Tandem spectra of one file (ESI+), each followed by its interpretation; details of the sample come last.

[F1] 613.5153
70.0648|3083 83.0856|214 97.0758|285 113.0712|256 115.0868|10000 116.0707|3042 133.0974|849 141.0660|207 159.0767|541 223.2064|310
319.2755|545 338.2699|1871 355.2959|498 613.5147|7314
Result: C35H69N2O6+; most likely C35H68N2O6 as [M+H]+. No structure assigned. Estimated probability 0.99. Retention 1298 s.
Structure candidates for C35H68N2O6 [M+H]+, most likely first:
- CC(C)CCCCCCCCCC(O)CC(=O)OC(CCCCCCCCCC(C)C)CC(=O)NC(CCCN)C(=O)O (in silico), p=17%
- none of these, p=83%
Peak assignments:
- m/z 70.0648 C4H8N+
- m/z 115.0868 C5H11N2O+
- m/z 116.0707 C5H10NO2+
- m/z 133.0974 C5H13N2O2+
- m/z 159.0767 C6H11N2O3+
- m/z 319.2755 C20H35N2O+
- m/z 338.2699 C20H36NO3+
- m/z 355.2959 C20H39N2O3+
- m/z 613.5147 C35H69N2O6+ (precursor)

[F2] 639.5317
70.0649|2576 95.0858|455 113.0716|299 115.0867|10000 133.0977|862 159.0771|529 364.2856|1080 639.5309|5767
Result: C37H71N2O6+; most likely C37H70N2O6 as [M+H]+. No structure assigned. Estimated probability 0.92. Retention 1302 s.
Peak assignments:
- m/z 70.0649 C4H8N+
- m/z 95.0858 C7H11+
- m/z 115.0867 C5H11N2O+
- m/z 133.0977 C5H13N2O2+
- m/z 159.0771 C6H11N2O3+
- m/z 364.2856 C22H38NO3+
- m/z 639.5309 C37H71N2O6+ (precursor)

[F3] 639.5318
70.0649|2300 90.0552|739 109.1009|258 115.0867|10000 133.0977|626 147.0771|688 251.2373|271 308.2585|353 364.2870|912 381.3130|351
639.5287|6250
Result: C37H71N2O6+; most likely C37H70N2O6 as [M+H]+. No structure assigned. Class: Carboxylic acids and derivatives. Estimated probability 0.99. Retention 1306 s.
Peak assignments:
- m/z 70.0649 C4H8N+
- m/z 90.0552 C3H8NO2+
- m/z 115.0867 C5H11N2O+
- m/z 133.0977 C5H13N2O2+
- m/z 147.0771 C5H11N2O3+
- m/z 639.5287 C37H71N2O6+ (precursor)

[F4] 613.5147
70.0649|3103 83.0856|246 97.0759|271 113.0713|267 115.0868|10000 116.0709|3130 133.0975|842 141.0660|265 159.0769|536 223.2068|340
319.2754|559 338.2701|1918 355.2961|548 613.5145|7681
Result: C35H69N2O6+; most likely C35H68N2O6 as [M+H]+. No structure assigned. Class: Carboxylic acids and derivatives. Estimated probability 0.99. Retention 1298 s.
Structure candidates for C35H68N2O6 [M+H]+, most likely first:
- CC(C)CCCCCCCCCC(O)CC(=O)OC(CCCCCCCCCC(C)C)CC(=O)NC(CCCN)C(=O)O (in silico), p=17%
- none of these, p=83%
Peak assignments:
- m/z 70.0649 C4H8N+
- m/z 115.0868 C5H11N2O+
- m/z 116.0709 C5H10NO2+
- m/z 133.0975 C5H13N2O2+
- m/z 159.0769 C6H11N2O3+
- m/z 319.2754 C20H35N2O+
- m/z 338.2701 C20H36NO3+
- m/z 355.2961 C20H39N2O3+
- m/z 613.5145 C35H69N2O6+ (precursor)

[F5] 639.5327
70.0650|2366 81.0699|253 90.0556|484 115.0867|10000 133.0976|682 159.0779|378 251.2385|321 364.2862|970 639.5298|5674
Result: C37H71N2O6+; most likely C37H70N2O6 as [M+H]+. No structure assigned. Estimated probability 0.92. Retention 1305 s.
Peak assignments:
- m/z 70.0650 C4H8N+
- m/z 90.0556 C3H8NO2+
- m/z 115.0867 C5H11N2O+
- m/z 133.0976 C5H13N2O2+
- m/z 364.2862 C22H38NO3+
- m/z 639.5298 C37H71N2O6+ (precursor)

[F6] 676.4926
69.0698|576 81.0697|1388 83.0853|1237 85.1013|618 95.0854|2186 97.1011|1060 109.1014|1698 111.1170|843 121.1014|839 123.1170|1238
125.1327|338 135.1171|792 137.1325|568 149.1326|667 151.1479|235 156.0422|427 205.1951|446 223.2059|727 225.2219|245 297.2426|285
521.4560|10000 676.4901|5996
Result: The ion is C36H71NO8P+. Class: Glycerophospholipids. Estimated probability 0.99. Retention 1296 s.
Peak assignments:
- m/z 69.0698 C5H9+
- m/z 81.0697 C6H9+
- m/z 83.0853 C6H11+
- m/z 85.1013 C6H13+
- m/z 95.0854 C7H11+
- m/z 97.1011 C7H13+
- m/z 109.1014 C8H13+
- m/z 111.1170 C8H15+
- m/z 121.1014 C9H13+
- m/z 123.1170 C9H15+
- m/z 135.1171 C10H15+
- m/z 137.1325 C10H17+
- m/z 149.1326 C11H17+
- m/z 156.0422 C3H11NO4P+
- m/z 205.1951 C15H25+
- m/z 223.2059 C15H27O+
- m/z 521.4560 C33H61O4+
- m/z 676.4901 C36H71NO8P+ (precursor)

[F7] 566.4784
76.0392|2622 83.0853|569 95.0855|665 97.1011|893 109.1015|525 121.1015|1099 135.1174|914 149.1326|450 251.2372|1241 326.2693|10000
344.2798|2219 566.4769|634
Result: C34H64NO5+; most likely C34H63NO5 as [M+H]+. No structure assigned. Class: Carboxylic acids and derivatives. Estimated probability 0.96. Retention 1297 s.
Structure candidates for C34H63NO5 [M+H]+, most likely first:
- CC(C)CCCCCCCC=CCCC(=O)OC(CCCCCCCCCCCC(C)C)CC(=O)NCC(=O)O, p=19%
- CCCCCC=CCCCCCCCC(=O)OC(CCCCCCCC)CCCCCCCC(=O)NCC(=O)O, p=6%
- none of these, p=75%
Peak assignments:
- m/z 76.0392 C2H6NO2+
- m/z 83.0853 C6H11+
- m/z 95.0855 C7H11+
- m/z 97.1011 C7H13+
- m/z 109.1015 C8H13+
- m/z 121.1015 C9H13+
- m/z 135.1174 C10H15+
- m/z 149.1326 C11H17+
- m/z 251.2372 C17H31O+
- m/z 326.2693 C19H36NO3+
- m/z 344.2798 C19H38NO4+
- m/z 566.4769 C34H64NO5+ (precursor)

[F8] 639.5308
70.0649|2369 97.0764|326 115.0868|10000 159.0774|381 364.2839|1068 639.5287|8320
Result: C37H71N2O6+; most likely C37H70N2O6 as [M+H]+. No structure assigned. Estimated probability 0.92. Retention 1303 s.
Peak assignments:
- m/z 70.0649 C4H8N+
- m/z 115.0868 C5H11N2O+
- m/z 364.2839 C22H38NO3+
- m/z 639.5287 C37H71N2O6+ (precursor)

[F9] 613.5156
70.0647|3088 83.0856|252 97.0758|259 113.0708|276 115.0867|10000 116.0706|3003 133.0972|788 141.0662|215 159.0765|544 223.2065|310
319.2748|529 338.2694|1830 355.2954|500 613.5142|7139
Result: C35H69N2O6+; most likely C35H68N2O6 as [M+H]+. No structure assigned. Class: Carboxylic acids and derivatives. Estimated probability 0.99. Retention 1297 s.
Structure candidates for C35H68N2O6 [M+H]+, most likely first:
- CC(C)CCCCCCCCCC(O)CC(=O)OC(CCCCCCCCCC(C)C)CC(=O)NC(CCCN)C(=O)O (in silico), p=17%
- none of these, p=83%
Peak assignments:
- m/z 70.0647 C4H8N+
- m/z 115.0867 C5H11N2O+
- m/z 116.0706 C5H10NO2+
- m/z 133.0972 C5H13N2O2+
- m/z 159.0765 C6H11N2O3+
- m/z 319.2748 C20H35N2O+
- m/z 338.2694 C20H36NO3+
- m/z 355.2954 C20H39N2O3+
- m/z 613.5142 C35H69N2O6+ (precursor)

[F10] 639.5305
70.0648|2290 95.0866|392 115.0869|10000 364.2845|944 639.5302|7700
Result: C37H71N2O6+; most likely C37H70N2O6 as [M+H]+. No structure assigned. Estimated probability 0.92. Retention 1303 s.
Peak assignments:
- m/z 70.0648 C4H8N+
- m/z 115.0869 C5H11N2O+
- m/z 364.2845 C22H38NO3+
- m/z 639.5302 C37H71N2O6+ (precursor)

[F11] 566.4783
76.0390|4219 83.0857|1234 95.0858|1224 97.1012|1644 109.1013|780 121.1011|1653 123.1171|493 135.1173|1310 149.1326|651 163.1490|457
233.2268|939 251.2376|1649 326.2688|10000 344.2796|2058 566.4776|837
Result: C34H64NO5+; most likely C34H63NO5 as [M+H]+. No structure assigned. Estimated probability 0.98. Retention 1296 s.
Structure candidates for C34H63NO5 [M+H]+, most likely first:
- CC(C)CCCCCCCC=CCCC(=O)OC(CCCCCCCCCCCC(C)C)CC(=O)NCC(=O)O, p=19%
- CCCCCC=CCCCCCCCC(=O)OC(CCCCCCCC)CCCCCCCC(=O)NCC(=O)O, p=6%
- none of these, p=75%
Peak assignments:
- m/z 76.0390 C2H6NO2+
- m/z 83.0857 C6H11+
- m/z 95.0858 C7H11+
- m/z 97.1012 C7H13+
- m/z 109.1013 C8H13+
- m/z 121.1011 C9H13+
- m/z 123.1171 C9H15+
- m/z 135.1173 C10H15+
- m/z 149.1326 C11H17+
- m/z 163.1490 C12H19+
- m/z 233.2268 C17H29+
- m/z 251.2376 C17H31O+
- m/z 326.2688 C19H36NO3+
- m/z 344.2796 C19H38NO4+
- m/z 566.4776 C34H64NO5+ (precursor)

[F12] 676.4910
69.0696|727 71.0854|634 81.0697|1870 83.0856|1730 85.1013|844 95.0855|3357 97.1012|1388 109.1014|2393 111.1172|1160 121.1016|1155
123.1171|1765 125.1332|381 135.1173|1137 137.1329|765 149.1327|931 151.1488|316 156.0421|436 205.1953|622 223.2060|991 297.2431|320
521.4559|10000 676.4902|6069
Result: The ion is C36H71NO8P+. Estimated probability 0.99. Retention 1297 s.
Peak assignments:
- m/z 69.0696 C5H9+
- m/z 71.0854 C5H11+
- m/z 81.0697 C6H9+
- m/z 83.0856 C6H11+
- m/z 85.1013 C6H13+
- m/z 95.0855 C7H11+
- m/z 97.1012 C7H13+
- m/z 109.1014 C8H13+
- m/z 111.1172 C8H15+
- m/z 121.1016 C9H13+
- m/z 123.1171 C9H15+
- m/z 135.1173 C10H15+
- m/z 137.1329 C10H17+
- m/z 149.1327 C11H17+
- m/z 156.0421 C3H11NO4P+
- m/z 205.1953 C15H25+
- m/z 223.2060 C15H27O+
- m/z 521.4559 C33H61O4+
- m/z 676.4902 C36H71NO8P+ (precursor)

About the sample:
Organism or sample type: Tenacibaculum
Acquired on: impact II
This injection: extract: Lyophilized; medium: agar; strain: Cn-5-34
Dataset: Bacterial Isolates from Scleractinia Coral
